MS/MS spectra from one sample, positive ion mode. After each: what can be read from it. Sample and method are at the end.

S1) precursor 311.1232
70.0654 33
84.0445 324 C4H6NO+
91.0543 24
119.0492 134 C8H7O+
123.0441 219 C7H7O2+
130.0500 157 C5H8NO3+ (*C(=O)CCC(N)C(=O)O)
136.0758 862 C8H10NO+ tyrosine immonium
137.0794 32
147.0441 169 C9H7O2+
165.0548 999 C9H9O3+ (*C(Cc1ccc(O)cc1)C(=O)O)
166.0580 43
182.0813 723 C9H12NO3+ (*NC(Cc1ccc(O)cc1)C(=O)O)
183.0847 22
202.0864 136 C12H12NO2+
213.1235 36
248.0916 95 C13H14NO4+ (loss of CH5NO2)
294.0971 94 C14H16NO6+ (loss of NH3)
311.1239 83 precursor
Best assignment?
Putatively Glutamyltyrosine (C14H18N2O6, [M+H]+): C(CC(=O)NC(Cc1ccc(O)cc1)C(=O)O)C(N)C(=O)O. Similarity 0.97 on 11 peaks. tR 31 s.

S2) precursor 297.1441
84.0808 37 C5H10N+
86.0964 22
120.0808 63 C8H10N+
126.0550 61 C6H8NO2+
192.1020 629 C11H14NO2+
193.1057 29
194.1178 77 C11H16NO2+
210.1124 110 C11H16NO3+ (loss of C3H5NO2)
211.1445 20
253.1551 17
255.1341 117 C12H19N2O4+ (loss of C2H2O)
255.9825 51
279.1346 40 C14H19N2O4+ (loss of H2O)
297.1443 999 precursor
Identity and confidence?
Ion C14H21N2O5+, likely [M+H]+ of C14H20N2O5; structure open. Estimated probability 0.86. tR 31 s.
Ranked candidates for C14H20N2O5 [M+H]+: CC(=O)NC(CCCCn1cc(O)c(=O)cc1C)C(=O)O (in silico), p=0.10 | CC(=O)NC(CCCCn1ccc(=O)c(O)c1C)C(=O)O (in silico), p=0.05 | CC(=O)NC(CCCCNCC(=O)c1ccco1)C(=O)O (in silico), p=0.03 | other, p=0.82

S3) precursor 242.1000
84.0446 14
86.0967 10
112.0369 100 C3H7NNaO2+
121.9581 14
138.0913 13
153.0523 100 C6H10NaO3+ (loss of C3H7NO2)
171.0620 7 C6H12NaO4+ (loss of C3H5NO)
181.0477 21
194.0791 11 C8H13NNaO3+ (loss of CH4O2)
196.1262 6
197.1290 13
201.9247 6
224.0897 111 C9H15NNaO4+ (loss of H2O)
242.1000 999 precursor
Which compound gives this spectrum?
[M+Na]+ of pantothenic acid (C9H17NO5); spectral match. CC(C)(CO)C(O)C(=O)NCCC(=O)O. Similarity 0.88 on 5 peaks. tR 33 s.

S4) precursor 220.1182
57.0704 23 C4H9+
59.0496 24 C3H7O+
67.0546 20 C5H7+
69.0702 36 C5H9+
72.0447 79 C3H6NO+
73.0287 24 C3H5O2+
85.0649 81 C5H9O+
90.0550 999 C3H8NO2+
95.0492 34 C6H7O+
98.0237 87 C4H4NO2+
103.0754 80 C5H11O2+ (*C(O)C(C)(C)CO)
116.0342 148 C4H6NO3+ (*C(=O)NCCC(=O)O)
124.0758 135 C7H10NO+ (loss of C2H8O4)
142.0863 69 C7H12NO2+ (loss of C2H6O3)
160.0969 23 C7H14NO3+ (*CNC(=O)C(O)C(C)(C)CO)
166.0864 29 C9H12NO2+ (loss of 3 H2O)
174.1127 32 C8H16NO3+ (loss of CH2O2)
184.0969 233 C9H14NO3+ (loss of 2 H2O)
202.1074 314 C9H16NO4+ (loss of H2O)
220.1181 257 precursor
What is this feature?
[M+H]+, C9H17NO5, CC(C)(CO)C(O)C(=O)NCCC(=O)O, pantothenic acid [level 2]. tR 33 s.

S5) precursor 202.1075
72.0447 133 C3H6NO+
73.0289 161 C3H5O2+
84.9600 46
85.0650 88 C5H9O+
86.0966 129 C5H12N+
88.0395 299 C3H6NO2+
95.0491 91 C6H7O+
98.0237 223 C4H4NO2+
100.0393 133 C4H6NO2+
105.9589 41
113.0600 40 C6H9O2+ (loss of C3H7NO2)
116.0344 249 C4H6NO3+ (loss of C5H10O)
124.0759 310 C7H10NO+ (loss of C2H6O3)
132.9697 132
142.0865 376 C7H12NO2+ (loss of C2H4O2)
144.1018 46 C7H14NO2+ (loss of C2H2O2)
150.9796 42
154.9599 50
155.9749 109
156.9756 140
160.0968 114 C7H14NO3+ (loss of C2H2O)
160.9648 50
177.9562 106
178.9565 75
178.9731 46
179.9913 85
184.0971 404 C9H14NO3+ (loss of H2O)
202.1075 999 precursor
Best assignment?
Ion formula C9H16NO4+; adduct and structure open. Estimated probability 1.00. tR 34 s.

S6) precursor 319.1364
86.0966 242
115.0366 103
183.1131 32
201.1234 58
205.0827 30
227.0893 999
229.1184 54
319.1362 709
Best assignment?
No annotation. tR 34 s.

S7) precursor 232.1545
60.0812 100 C3H10N+
85.0286 999 C4H5O2+
144.1020 22
173.0809 183 C8H13O4+ (loss of C3H9N)
232.1545 346 precursor
Best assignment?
CAR 4:0, C11H21NO4, [M+H]+; acylcarnitine by its class-specific fragments. Branching and the place of the chain on the backbone are not determined. tR 35 s.

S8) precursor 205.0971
85.0284 38
116.0524 31
118.0652 94 C8H8N+ (loss of C3H5NO2)
132.0810 60 C9H10N+ (loss of C2H3NO2)
144.0807 156 C10H10N+ (loss of CH3NO2)
146.0600 945 C9H8NO+ (loss of C2H5NO)
147.0636 48
159.0920 83 C10H11N2+ (loss of CH2O2)
170.0599 51 C11H8NO+ (loss of H2O + NH3)
188.0705 999 C11H10NO2+ (loss of NH3)
189.0745 68
What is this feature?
Level 2: Tryptophan | C11H12N2O2 | [M+H]+ | NC(Cc1c[nH]c2ccccc12)C(=O)O Alternative with the same formula: O=C(O)CNCc1c[nH]c2ccccc12. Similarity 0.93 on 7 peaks. tR 49 s.

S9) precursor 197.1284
70.0654 999 C4H8N+
72.9372 21
82.0653 512 C5H8N+
84.0810 30
113.9637 87
116.0706 609 C5H10NO2+ (loss of C5H7N)
131.9741 27
134.0964 252 C9H12N+ (loss of CH5NO2)
162.0913 58 C10H12NO+ (loss of H2O + NH3)
174.9850 48
179.1188 21
197.1286 182 precursor
Identity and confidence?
Ion formula C10H17N2O2+; adduct and structure open. Estimated probability 1.00. tR 55 s.

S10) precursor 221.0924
130.0650 147 C9H8N+ (loss of C2H5NO3)
132.0443 87 C8H6NO+ (loss of C3H7NO2)
139.9237 120
157.0761 85 C10H9N2+ (loss of CH2O2 + H2O)
158.0600 343 C10H8NO+ (loss of CH5NO2)
174.9849 57
175.0866 999 C10H11N2O+ (loss of CH2O2)
176.0909 32
198.0007 27
221.0921 189 precursor
Identity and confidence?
Ion C11H13N2O3+, likely [M+H]+ of C11H12N2O3; structure open. Estimated probability 0.96. tR 57 s.
Ranked candidates for C11H12N2O3 [M+H]+: Oxindolylalanine, NC(CC1C(=O)Nc2ccccc21)C(=O)O, p=0.59 | O=C(O)C1CC2c3ccccc3NOC2N1, p=0.04 | 2-(3-amino-2-oxo-3,4-dihydro-1H-quinolin-4-yl)acetic acid, NC1C(=O)Nc2ccccc2C1CC(=O)O, p=0.04 | O=C(O)C1CC2(O)c3ccccc3NC2N1, p=0.03 | other, p=0.30

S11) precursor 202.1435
58.0656 999 C3H8N+
59.0496 172 C3H7O+
83.0496 29
101.0596 107 C5H9O2+
129.0547 372 C6H9O3+ (loss of C4H11N)
132.9695 41
153.0912 105 C9H13O2+ (loss of CH7NO)
156.9755 70
178.9570 44
Best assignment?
Ion formula C10H20NO3+; adduct and structure open. Estimated probability 0.99. tR 60 s.

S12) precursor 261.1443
84.0445 373 C4H6NO+
84.9595 39
86.0597 23 C4H8NO+
86.0965 999 C5H12N+
130.0499 154 C5H8NO3+
132.1019 588 C6H14NO2+
142.0487 26
198.1124 194 C10H16NO3+ (loss of CH5NO2)
244.1177 122 C11H18NO5+ (loss of NH3)
Annotation?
gamma-Glutamylleucine, C11H20N2O5, [M+H]+, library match (level 2). SMILES CC(C)CC(NC(=O)CCC(N)C(=O)O)C(=O)O Regioisomers cannot be ruled out by MS2. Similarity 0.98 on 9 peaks. tR 61 s.

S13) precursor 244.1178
69.0702 108 C5H9+
70.9583 52
72.9374 264
84.0816 52 C5H10N+
86.0965 292 C5H12N+
88.0393 94 C3H6NO2+
90.9476 63
92.0312 49
102.0908 57 C5H12NO+
111.9845 94
113.9633 445
123.9548 122
130.0491 69 C5H8NO3+
131.9742 83
140.9997 100
142.0499 451 C6H8NO3+
169.0865 539 C9H13O3+ (loss of C2H5NO2)
193.1385 65
198.1125 999 C10H16NO3+ (loss of CH2O2)
221.9325 80
244.1179 696 precursor
What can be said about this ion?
Ion C11H18NO5+, likely [M+H]+ of C11H17NO5; structure open. Estimated probability 0.90. tR 63 s.
Ranked candidates for C11H17NO5 [M+H]+: CC(C)CC(NC(=O)C1=COCCO1)C(=O)O, p=0.18 | CCC(C)C(NC(=O)C1=COCCO1)C(=O)O, p=0.17 | CC(C)CC(C(=O)O)N1CC(C(=O)O)CC1=O, p=0.07 | other, p=0.58

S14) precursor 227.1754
55.0546 34
83.0857 46 C6H11+
100.1121 999 C6H14N+
101.1155 24
203.9380 22
209.1649 248 C12H21N2O+ (loss of H2O)
227.1754 313 precursor
Annotation?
Ion formula C12H23N2O2+; adduct and structure open. Estimated probability 1.00. tR 71 s.

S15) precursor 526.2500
70.0654 741 C4H8N+
74.0603 86 C3H8NO+
116.0705 265 C5H10NO2+
213.1236 999 C10H17N2O3+
213.2502 55
278.7329 60
344.7515 55
353.0098 54
459.9110 65
520.3683 57
Which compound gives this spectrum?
Ion C23H36N5O9+, likely [M+H]+ of C23H35N5O9; structure open. Estimated probability 0.95. tR 82 s.

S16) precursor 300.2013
84.9599 49
89.0597 999 C4H9O2+ (*CCOCCO)
92.9187 31
94.1029 42
133.0860 535 C6H13O3+ (*CCOCCOCCO)
139.1716 31
177.1123 170
283.1750 240 C12H27O7+ (loss of NH3)
290.7265 37
Annotation?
Hexaethylene glycol, OCCOCCOCCOCCOCCOCCO; C12H26O7, [M+NH4]+. No standard was run. Estimated probability 0.93. tR 103 s.
Ranked candidates for C12H26O7 [M+NH4]+: Hexaethylene glycol, OCCOCCOCCOCCOCCOCCO, p=0.93 | other, p=0.07

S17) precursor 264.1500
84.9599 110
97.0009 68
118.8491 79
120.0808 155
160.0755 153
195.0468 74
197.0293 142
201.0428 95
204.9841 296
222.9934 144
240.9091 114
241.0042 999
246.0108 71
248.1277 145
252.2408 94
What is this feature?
Unknown. tR 114 s.

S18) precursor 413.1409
74.0604 41 C3H8NO+
120.0655 105 C4H10NO3+ (*NC(C(=O)O)C(C)O)
136.0619 999 C5H6N5+ protonated adenine
162.0410 818 C6H4N5O+
184.1110 44
281.0991 680 C10H13N6O4+ (*n1cnc2c(NC(=O)NC(C(=O)O)C(C)O)ncnc21)
360.8562 43
395.2924 44
Identity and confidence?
N6-Threonylcarbamoyladenosine, C15H20N6O8, [M+H]+, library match (level 2). SMILES CC(O)C(NC(=O)Nc1ncnc2c1ncn2C1OC(CO)C(O)C1O)C(=O)O. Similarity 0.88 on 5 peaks. tR 117 s.

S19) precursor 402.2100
81.0701 40 C6H9+
102.0904 30
123.1165 263 C9H15+
145.0498 237 C6H9O4+
158.0531 31
162.0765 48 C6H12NO4+
202.1073 999 C9H16NO4+
211.8615 26
402.2099 221 precursor
What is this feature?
Ion C19H32NO8+, likely [M+H]+ of C19H31NO8; structure open. Estimated probability 0.98. tR 121 s.
Ranked candidates for C19H31NO8 [M+H]+: CC1(C)CC(OC(=O)CCC(=O)O)CC(C)(C)N1CCOC(=O)CCC(=O)O (in silico), p=0.22 | other, p=0.78

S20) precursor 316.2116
62.0605 54 C2H8NO+
81.0700 65 C6H9+
84.0809 32
102.0914 999 C5H12NO+
115.0390 41 C5H7O3+
123.1169 206 C9H15+
128.1070 37
316.2118 367 precursor
Annotation?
Ion C16H30NO5+, likely [M+H]+ of C16H29NO5; structure open. Estimated probability 0.91. tR 123 s.
Ranked candidates for C16H29NO5 [M+H]+: COC(=O)CCC(=O)OCCN1C(C)(C)CC(O)CC1(C)C, p=0.11 | CC1(C)CC(OC(=O)CCCC(=O)O)CC(C)(C)N1CCO (in silico), p=0.03 | COC(=O)CCC(=O)OC1CC(C)(C)N(CCO)C(C)(C)C1 (in silico), p=0.03 | other, p=0.83

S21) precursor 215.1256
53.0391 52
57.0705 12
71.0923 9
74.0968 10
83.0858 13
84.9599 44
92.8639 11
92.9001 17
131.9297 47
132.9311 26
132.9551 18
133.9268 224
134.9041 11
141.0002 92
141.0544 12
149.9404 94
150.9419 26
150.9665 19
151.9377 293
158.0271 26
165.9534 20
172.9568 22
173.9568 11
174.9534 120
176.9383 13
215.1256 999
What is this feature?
Not annotated. tR 124 s.

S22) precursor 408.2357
65.8818 23
70.0655 424 C4H8N+
74.0431 33
97.9555 29
98.0602 59 C5H8NO+
112.0869 161 C5H10N3+
115.0864 40 C5H11N2O+
126.0549 43 C6H8NO2+
127.0862 115 C6H11N2O+
140.0815 40 C6H10N3O+
157.1087 242 C6H13N4O+
169.1086 51 C7H13N4O+
192.1122 31
195.1126 155 C10H15N2O2+
209.1392 68 C10H17N4O+
212.1402 61 C10H18N3O2+
224.1408 40
237.1345 186 C11H17N4O2+
249.1298 34 C7H17N6O4+
252.1337 68 C12H18N3O3+
254.1627 52
254.8352 25
351.2144 64 C16H27N6O3+ (loss of C2H3NO)
363.2166 64
380.2409 619 C17H30N7O3+ (loss of CO)
381.2450 56
408.2353 999 precursor
What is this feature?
Ion C18H30N7O4+, likely [M+H]+ of C18H29N7O4; structure open. Class: Carboxylic acids and derivatives. Estimated probability 0.97. tR 128 s.
Ranked candidates for C18H29N7O4 [M+H]+: N=C(N)NCCCC1NC(=O)C2CCCN2C(=O)C2CCCN2C(=O)CNC1=O (in silico), p=0.14 | N=C(N)NCCCC1NC(=O)CNC(=O)C2CCCN2C(=O)C2CCCN2C1=O (in silico), p=0.05 | other, p=0.81

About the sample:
Source: Mus musculus
MS platform: Q Exactive
Study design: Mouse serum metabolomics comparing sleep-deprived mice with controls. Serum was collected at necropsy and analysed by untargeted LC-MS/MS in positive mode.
Health: healthy
Method: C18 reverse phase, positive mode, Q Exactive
Strain: C57BL/6N
Material: serum
Extract: methanol-water (4:1)
Treatment: control (no sleep deprivation)
Data set: ONR Primary - plasma
